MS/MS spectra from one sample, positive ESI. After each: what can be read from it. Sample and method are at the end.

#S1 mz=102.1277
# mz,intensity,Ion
42.034,4.0,
44.049,22.5,C2H6N+ loss of C4H10
45.033,42.1,
45.057,7.3,
58.065,40.8,C3H8N+ loss of C3H8
59.073,4.6,
60.081,100.0,C3H10N+ loss of C3H6
What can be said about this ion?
Ion formula C6H16N+; adduct and structure open. Likely class: Organonitrogen compounds. Elutes at 0.8 min. Collision energy 35.

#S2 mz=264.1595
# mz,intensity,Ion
70.065,7.3,C4H8N+
88.075,51.5,C4H10NO+
109.064,7.4,C7H9O+
121.064,26.2,C8H9O+
128.107,28.1,C7H14NO+
149.096,100.0,C10H13O+
177.091,3.1,
264.159,13.6,C15H22NO3+ precursor
What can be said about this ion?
Ion formula C15H22NO3+; adduct and structure open. Elutes at 0.8 min. Collision energy 35.

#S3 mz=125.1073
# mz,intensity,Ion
41.038,5.8,C3H5+ loss of C4H8N2
42.034,11.1,C2H4N+ loss of C5H9N
57.070,25.7,C4H9+ loss of C3H4N2
69.044,55.6,C3H5N2+ loss of C4H8
83.060,2.7,C4H7N2+ loss of C3H6
84.044,5.2,
95.060,7.9,C5H7N2+ loss of C2H6
109.076,25.1,C6H9N2+ loss of CH4
110.083,25.4,
125.107,100.0,C7H13N2+ precursor
Best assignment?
Ion formula C7H13N2+; adduct and structure open. Likely class: Azoles. Elutes at 0.8 min. Collision energy 35.

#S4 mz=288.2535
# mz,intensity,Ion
57.070,8.6,C4H9+
70.065,21.1,C4H8N+
71.085,2.8,C5H11+
88.075,80.7,C4H10NO+
95.085,3.3,C7H11+
106.086,100.0,C4H12NO2+
227.200,8.0,C14H27O2+ loss of C2H7NO
288.253,3.1,C16H34NO3+ precursor
Which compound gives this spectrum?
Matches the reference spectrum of Lauryl diethanolamide. Formula C16H33NO3, ion [M+H]+, structure CCCCCCCCCCCC(=O)N(CCO)CCO. Chain, branch and double-bond positions are not determined. Elutes at 0.8 min. Collision energy 35.

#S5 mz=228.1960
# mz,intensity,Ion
55.054,44.1,C4H7+
67.054,56.5,C5H7+
69.070,22.1,C5H9+
81.070,53.3,C6H9+
83.085,32.0,C6H11+
95.085,100.0,C7H11+
97.101,13.4,C7H13+
109.101,36.5,C8H13+
145.966,10.5,
175.147,11.4,C13H19+ loss of 2 H2O + NH3
Annotation?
Ion formula C13H26NO2+; adduct and structure open. Elutes at 0.8 min. Collision energy 35.

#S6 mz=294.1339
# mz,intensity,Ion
72.044,18.9,C3H6NO+
73.028,14.6,C3H5O2+
84.080,5.7,C5H10N+
109.065,3.7,
121.064,15.5,C8H9O+
130.086,28.7,C6H12NO2+
149.096,100.0,C10H13O+
177.091,3.4,
248.128,12.2,C14H18NO3+ loss of CH2O2
266.139,3.4,
Which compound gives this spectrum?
Likely formula C15H19NO5 ([M+H]+, ion C15H20NO5+). Elutes at 0.8 min. Collision energy 35.

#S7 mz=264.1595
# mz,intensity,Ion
53.064,12.8,
88.075,41.1,C4H10NO+
89.079,19.3,
102.091,23.1,C5H12NO+
109.064,14.7,C7H9O+
121.065,29.8,C8H9O+
128.107,17.0,C7H14NO+
149.096,100.0,C10H13O+
150.099,20.5,
151.102,25.0,
What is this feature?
Likely formula C15H21NO3 ([M+H]+, ion C15H22NO3+). Elutes at 0.8 min. Collision energy 35.
Chance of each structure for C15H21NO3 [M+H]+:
- 2-(4-methoxyphenyl)-2-methyl-1-morpholin-4-ylpropan-1-one, COc1ccc(C(C)(C)C(=O)N2CCOCC2)cc1: 0.06
- 1-(4-methoxyphenyl)-2-methyl-2-morpholin-4-ylpropan-1-one, COc1ccc(C(=O)C(C)(C)N2CCOCC2)cc1: 0.04
- 2-(2-methoxyphenyl)-2-methyl-1-morpholin-4-ylpropan-1-one, COc1ccccc1C(C)(C)C(=O)N1CCOCC1: 0.03
- something else: 0.87

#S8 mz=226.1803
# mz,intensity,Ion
55.054,87.2,C4H7+
67.054,59.0,C5H7+
69.070,44.2,C5H9+
79.054,45.2,C6H7+
81.070,100.0,C6H9+
83.085,42.3,C6H11+
91.054,33.0,C7H7+
93.070,47.0,C7H9+
95.085,71.4,C7H11+
107.085,34.3,C8H11+
What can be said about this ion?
Ion formula C13H24NO2+; adduct and structure open. Elutes at 0.8 min. Collision energy 35.

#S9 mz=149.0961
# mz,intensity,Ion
41.038,14.8,C3H5+
65.038,8.7,C5H5+ loss of C5H8O
77.038,9.3,C6H5+ loss of C4H8O
91.054,58.3,C7H7+ loss of C3H6O
93.069,9.3,C7H9+ loss of C3H4O
94.041,16.0,C6H6O+•
95.049,17.0,C6H7O+ loss of C4H6
109.064,27.6,C7H9O+ loss of C3H4
121.064,100.0,C8H9O+ loss of C2H4
149.096,46.9,C10H13O+ precursor
Which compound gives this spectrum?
Ion formula C10H13O+; adduct and structure open. Elutes at 0.8 min. Collision energy 35.

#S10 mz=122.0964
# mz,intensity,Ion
41.038,2.9,C3H5+ loss of C5H7N
42.034,2.7,C2H4N+ loss of C6H8
53.038,5.7,C4H5+ loss of C4H7N
65.038,1.6,C5H5+ loss of C3H7N
79.054,17.5,C6H7+ loss of C2H5N
81.070,5.7,C6H9+ loss of C2H3N
95.049,2.5,
106.065,3.5,C7H8N+ loss of CH4
107.073,4.9,C7H9N+•
122.096,100.0,C8H12N+ precursor
Identity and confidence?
Ion formula C8H12N+; adduct and structure open. Likely class: Pyridines and derivatives. Elutes at 0.8 min. Collision energy 35.

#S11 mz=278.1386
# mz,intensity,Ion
84.080,24.6,C5H10N+
100.039,8.8,C4H6NO2+
102.055,12.1,C4H8NO2+
109.064,9.9,C7H9O+
114.091,95.0,C6H12NO+
121.064,49.1,C8H9O+
142.086,100.0,C7H12NO2+
149.096,96.1,C10H13O+
170.081,29.9,C8H12NO3+
177.090,9.9,C11H13O2+
Annotation?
Ion formula C15H20NO4+; adduct and structure open. Elutes at 0.8 min. Collision energy 35.

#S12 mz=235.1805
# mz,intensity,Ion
58.065,4.3,C3H8N+
86.096,100.0,C5H12N+
235.180,2.3,C14H23N2O+ precursor
Best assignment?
Likely formula C14H22N2O ([M+H]+, ion C14H23N2O+). Elutes at 0.8 min. Collision energy 35.

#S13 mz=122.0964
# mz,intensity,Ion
42.034,100.0,C2H4N+ loss of C6H8
66.034,5.2,C4H4N+ loss of C4H8
79.054,4.2,C6H7+ loss of C2H5N
83.060,53.4,
96.044,3.2,
107.060,6.0,
What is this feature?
Likely formula C8H11N ([M+H]+, ion C8H12N+). Elutes at 0.8 min. Collision energy 35.
Chance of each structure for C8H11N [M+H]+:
- Phenethylamine, NCCc1ccccc1: 0.09
- 2,6-Xylidine, Cc1cccc(C)c1N: 0.04
- something else: 0.87

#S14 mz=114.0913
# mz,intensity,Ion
41.038,15.3,C3H5+ loss of C3H7NO
42.034,7.1,C2H4N+ loss of C4H8O
43.029,9.8,
44.013,26.5,CH2NO+ loss of C5H10
44.049,54.2,C2H6N+ loss of C4H6O
55.054,11.0,C4H7+ loss of C2H5NO
69.070,13.0,C5H9+ loss of CH3NO
79.054,19.6,C6H7+ loss of H2O + NH3
96.080,7.6,C6H10N+ loss of H2O
114.091,100.0,C6H12NO+ precursor
Best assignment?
Ion formula C6H12NO+; adduct and structure open. Elutes at 0.9 min. Collision energy 35.

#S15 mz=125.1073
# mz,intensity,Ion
41.038,4.9,C3H5+ loss of C4H8N2
42.034,9.4,C2H4N+ loss of C5H9N
57.070,24.1,C4H9+ loss of C3H4N2
69.044,49.2,C3H5N2+ loss of C4H8
84.044,4.2,
95.060,8.1,C5H7N2+ loss of C2H6
107.060,1.9,
109.076,23.7,C6H9N2+ loss of CH4
110.083,22.3,
125.107,100.0,C7H13N2+ precursor
Best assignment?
Ion formula C7H13N2+; adduct and structure open. Elutes at 0.9 min. Collision energy 35.

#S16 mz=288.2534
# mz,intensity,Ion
57.070,8.1,C4H9+
70.065,18.8,C4H8N+
71.085,3.7,C5H11+
88.075,77.3,C4H10NO+
95.085,4.3,C7H11+
106.086,100.0,C4H12NO2+
227.200,7.7,C14H27O2+ loss of C2H7NO
288.253,4.6,C16H34NO3+ precursor
Which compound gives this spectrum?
C16H33NO3, seen as [M+H]+. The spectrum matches Lauryl diethanolamide, CCCCCCCCCCCC(=O)N(CCO)CCO (MSI level 2). Chain, branch and double-bond positions are not determined. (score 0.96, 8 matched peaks). Elutes at 0.9 min. Collision energy 35.

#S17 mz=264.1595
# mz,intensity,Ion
70.065,7.5,C4H8N+
88.075,53.9,C4H10NO+
91.054,2.4,
109.064,7.3,C7H9O+
121.064,25.6,C8H9O+
128.107,27.5,C7H14NO+
149.096,100.0,C10H13O+
177.091,3.7,
264.159,14.0,C15H22NO3+ precursor
What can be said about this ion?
Likely formula C15H21NO3 ([M+H]+, ion C15H22NO3+). Likely class: Organooxygen compounds. Elutes at 0.9 min. Collision energy 35.
Chance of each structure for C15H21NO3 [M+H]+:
- 1-(4-methoxyphenyl)-2-methyl-2-morpholin-4-ylpropan-1-one, COc1ccc(C(=O)C(C)(C)N2CCOCC2)cc1: 0.49
- 1-(3-methoxyphenyl)-2-methyl-2-morpholin-4-ylpropan-1-one, COc1cccc(C(=O)C(C)(C)N2CCOCC2)c1: 0.26
- something else: 0.25

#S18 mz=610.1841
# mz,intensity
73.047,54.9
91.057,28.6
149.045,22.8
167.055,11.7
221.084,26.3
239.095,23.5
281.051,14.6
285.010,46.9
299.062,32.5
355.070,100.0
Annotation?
Unassigned. Elutes at 0.9 min. Collision energy 35.

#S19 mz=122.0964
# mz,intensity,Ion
41.038,2.8,C3H5+ loss of C5H7N
53.038,6.7,C4H5+ loss of C4H7N
65.038,1.1,C5H5+ loss of C3H7N
77.038,1.5,C6H5+ loss of C2H7N
79.054,20.0,C6H7+ loss of C2H5N
81.070,6.1,C6H9+ loss of C2H3N
95.049,2.5,
106.065,3.5,C7H8N+ loss of CH4
107.073,5.1,C7H9N+•
122.096,100.0,C8H12N+ precursor
Which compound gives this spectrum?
Ion formula C8H12N+; adduct and structure open. Elutes at 0.9 min. Collision energy 35.

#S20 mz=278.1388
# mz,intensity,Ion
84.080,24.7,C5H10N+
102.055,10.5,C4H8NO2+
109.064,5.9,C7H9O+
114.091,94.7,C6H12NO+
121.064,42.6,C8H9O+
142.086,100.0,C7H12NO2+
149.096,81.8,C10H13O+
170.081,29.6,C8H12NO3+
177.091,8.6,C11H13O2+
278.138,8.5,C15H20NO4+ precursor
Identity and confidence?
Ion formula C15H20NO4+; adduct and structure open. Elutes at 0.9 min. Collision energy 35.

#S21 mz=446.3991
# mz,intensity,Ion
57.070,24.0,C4H9+
69.070,25.8,C5H9+
73.046,26.5,
83.085,23.5,C6H11+
97.101,19.9,C7H13+
164.106,39.4,C10H14NO+
165.090,100.0,C10H13O2+
165.110,21.3,
166.094,23.1,
429.391,75.7,
Which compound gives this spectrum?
Ion formula C29H52NO2+; adduct and structure open. Another ion of the same compound would help confirm this. Elutes at 0.9 min. Collision energy 35.

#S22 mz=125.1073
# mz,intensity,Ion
41.038,6.5,C3H5+ loss of C4H8N2
42.034,9.4,C2H4N+ loss of C5H9N
43.018,5.7,
57.070,25.5,C4H9+ loss of C3H4N2
69.044,53.3,C3H5N2+ loss of C4H8
84.044,3.7,
95.060,8.9,C5H7N2+ loss of C2H6
109.076,22.9,C6H9N2+ loss of CH4
110.083,22.7,
125.107,100.0,C7H13N2+ precursor
Annotation?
Ion formula C7H13N2+; adduct and structure open. Elutes at 0.9 min. Collision energy 35.

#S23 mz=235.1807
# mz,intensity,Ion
58.065,4.1,C3H8N+
86.096,100.0,C5H12N+
235.180,2.1,C14H23N2O+ precursor
What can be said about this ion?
Likely formula C14H22N2O ([M+H]+, ion C14H23N2O+). Elutes at 0.9 min. Collision energy 35.

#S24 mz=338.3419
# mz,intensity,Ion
55.054,100.0,C4H7+
57.070,54.2,C4H9+
67.054,41.7,C5H7+
69.070,93.7,C5H9+
81.070,64.7,C6H9+
83.085,74.5,C6H11+
95.085,59.5,C7H11+
97.101,42.4,C7H13+
109.101,29.1,C8H13+
121.101,29.4,C9H13+
What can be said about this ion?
C22H43NO, [M+H]+: FA 22:1 amide or an isomer (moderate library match). Elutes at 1.0 min. Collision energy 35.

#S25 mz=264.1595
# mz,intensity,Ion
70.065,7.0,C4H8N+
88.075,51.4,C4H10NO+
109.064,7.8,C7H9O+
121.064,27.9,C8H9O+
128.107,29.4,C7H14NO+
149.096,100.0,C10H13O+
177.091,3.4,
264.159,14.5,C15H22NO3+ precursor
Which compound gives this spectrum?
Likely formula C15H21NO3 ([M+H]+, ion C15H22NO3+). Elutes at 1.0 min. Collision energy 35.
Chance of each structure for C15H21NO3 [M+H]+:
- 1-(4-methoxyphenyl)-2-methyl-2-morpholin-4-ylpropan-1-one, COc1ccc(C(=O)C(C)(C)N2CCOCC2)cc1: 0.49
- 1-(3-methoxyphenyl)-2-methyl-2-morpholin-4-ylpropan-1-one, COc1cccc(C(=O)C(C)(C)N2CCOCC2)c1: 0.26
- something else: 0.25

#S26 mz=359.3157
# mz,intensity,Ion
57.070,100.0,C4H9+
58.073,25.4,
67.054,23.0,C5H7+
69.070,23.9,C5H9+
71.085,62.7,C5H11+
81.070,34.2,C6H9+
85.101,23.6,C6H13+
95.085,49.5,C7H11+
109.101,22.9,C8H13+
342.308,24.7,
What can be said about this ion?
C21H42O4, seen as [M+H]+: MG 18:0. Elutes at 1.0 min. Collision energy 35.

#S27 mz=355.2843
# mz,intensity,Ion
55.054,41.2,C4H7+
57.070,89.1,C4H9+
67.054,49.8,C5H7+
69.070,50.3,C5H9+
71.085,84.6,C5H11+
81.070,100.0,C6H9+
82.073,39.4,
83.085,43.6,C6H11+
95.085,77.7,C7H11+
97.101,42.5,C7H13+
Annotation?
Ion formula C21H39O4+; adduct and structure open. Elutes at 1.0 min. Collision energy 35.

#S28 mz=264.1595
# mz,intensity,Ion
70.065,6.5,C4H8N+
81.070,2.3,
88.075,52.9,C4H10NO+
91.054,2.7,
109.064,7.1,C7H9O+
121.064,28.1,C8H9O+
128.107,31.1,C7H14NO+
149.096,100.0,C10H13O+
177.091,4.1,C11H13O2+ loss of C4H9NO
264.159,13.6,C15H22NO3+ precursor
Annotation?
Ion formula C15H22NO3+; adduct and structure open. Elutes at 1.0 min. Collision energy 35.

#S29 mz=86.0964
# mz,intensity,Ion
42.034,1.0,
53.013,1.0,
58.065,47.0,C3H8N+ loss of C2H4
86.096,100.0,C5H12N+ precursor
Identity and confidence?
Ion formula C5H12N+; adduct and structure open. Possibly formed in the source. Elutes at 1.1 min. Collision energy 35.

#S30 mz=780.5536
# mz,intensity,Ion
86.096,13.4,C5H12N+
125.000,7.7,
184.073,100.0,
780.556,3.0,C42H80NNaO8P+ precursor
Which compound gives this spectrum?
Ion formula C42H80NNaO8P+; adduct and structure open. Another ion of the same compound would help confirm this. Elutes at 1.1 min. Collision energy 35.

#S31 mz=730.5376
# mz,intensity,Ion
86.096,11.5,C5H12N+
125.000,7.1,C2H6O4P+
184.073,100.0,C5H15NO4P+
185.077,4.8,
What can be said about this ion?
Ion formula C40H77NO8P+; adduct and structure open. Likely class: Glycerophospholipids. Elutes at 1.1 min. Collision energy 35.

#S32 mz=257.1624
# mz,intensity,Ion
57.070,26.7,C4H9+
60.081,45.8,C3H10N+
101.869,13.4,
115.137,12.6,
222.764,11.3,
257.162,100.0,C14H22N2NaO+ precursor
What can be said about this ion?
Likely formula C14H22N2O ([M+Na]+, ion C14H22N2NaO+). Another ion of the same compound would help confirm this. Elutes at 1.1 min. Collision energy 35.

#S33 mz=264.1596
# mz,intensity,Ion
70.065,7.3,C4H8N+
86.060,3.6,
88.075,51.4,C4H10NO+
109.064,8.8,C7H9O+
114.091,2.0,
121.064,28.5,C8H9O+
128.107,27.4,C7H14NO+
149.096,100.0,C10H13O+
177.091,4.3,C11H13O2+ loss of C4H9NO
264.159,14.4,C15H22NO3+ precursor
Which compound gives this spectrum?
Ion formula C15H22NO3+; adduct and structure open. Elutes at 1.1 min. Collision energy 35.

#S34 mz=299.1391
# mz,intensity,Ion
57.070,15.1,C4H9+
81.070,12.8,C6H9+
197.107,17.9,C13H13N2+
211.122,24.7,C14H15N2+ loss of C3H4O3
212.130,20.7,C14H16N2+•
225.102,28.5,C14H13N2O+ loss of C3H6O2
239.117,16.0,C15H15N2O+ loss of C2H4O2
240.126,11.7,C15H16N2O+•
271.144,18.1,C16H19N2O2+ loss of CO
299.139,100.0,C17H19N2O3+ precursor
What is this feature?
Ion formula C17H19N2O3+; adduct and structure open. Elutes at 1.1 min. Collision energy 35.

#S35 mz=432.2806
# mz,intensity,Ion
87.044,5.9,C4H7O2+
89.059,100.0,C4H9O2+
119.085,2.7,
130.086,2.4,
131.070,2.1,
133.086,61.2,C6H13O3+
177.112,15.4,C8H17O4+
221.139,3.2,
415.255,7.3,
Which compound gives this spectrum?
[M+NH4]+ of C18H38O10: Nonaethylene glycol, OCCOCCOCCOCCOCCOCCOCCOCCOCCO, or an isomer much like it. Likely class: Organooxygen compounds. Elutes at 1.1 min. Collision energy 35.
Chance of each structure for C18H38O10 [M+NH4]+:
- Nonaethylene glycol, OCCOCCOCCOCCOCCOCCOCCOCCOCCO: 0.44
- something else: 0.56

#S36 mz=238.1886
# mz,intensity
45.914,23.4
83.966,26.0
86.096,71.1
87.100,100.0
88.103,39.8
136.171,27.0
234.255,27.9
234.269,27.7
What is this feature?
No confident match or formula. Elutes at 1.1 min. Collision energy 35.

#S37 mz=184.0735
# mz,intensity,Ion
42.034,2.6,
45.033,16.3,C2H5O+
56.049,3.6,
60.081,25.5,C3H10N+
71.073,20.5,
86.096,100.0,C5H12N+ loss of H3PO4
98.984,26.7,H4O4P+ loss of C5H11N
104.107,3.1,
124.999,29.3,C2H6O4P+ loss of C3H9N
184.073,15.6,C5H15NO4P+ precursor
Which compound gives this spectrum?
Ion formula C5H15NO4P+; adduct and structure open. Possibly formed in the source. Elutes at 1.1 min. Collision energy 35.

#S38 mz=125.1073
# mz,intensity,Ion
41.038,6.6,C3H5+ loss of C4H8N2
42.034,8.8,C2H4N+ loss of C5H9N
57.070,24.5,C4H9+ loss of C3H4N2
69.044,58.2,C3H5N2+ loss of C4H8
83.060,2.4,C4H7N2+ loss of C3H6
84.044,2.7,
95.060,9.0,C5H7N2+ loss of C2H6
109.076,27.0,C6H9N2+ loss of CH4
110.083,24.6,
125.107,100.0,C7H13N2+ precursor
Best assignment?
Ion formula C7H13N2+; adduct and structure open. Elutes at 1.1 min. Collision energy 35.

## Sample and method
Organism or sample type: Homo sapiens
Acquired on: Thermo Orbitrap Fusion Lumos Tribrid
Time: day 28 after CAR T infusion
Material: bone marrow serum
Treatment: CD19 CAR T cell therapy
Method: HILIC positive
Clinical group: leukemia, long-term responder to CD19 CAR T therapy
This injection: outcome: Long-term responders
Title: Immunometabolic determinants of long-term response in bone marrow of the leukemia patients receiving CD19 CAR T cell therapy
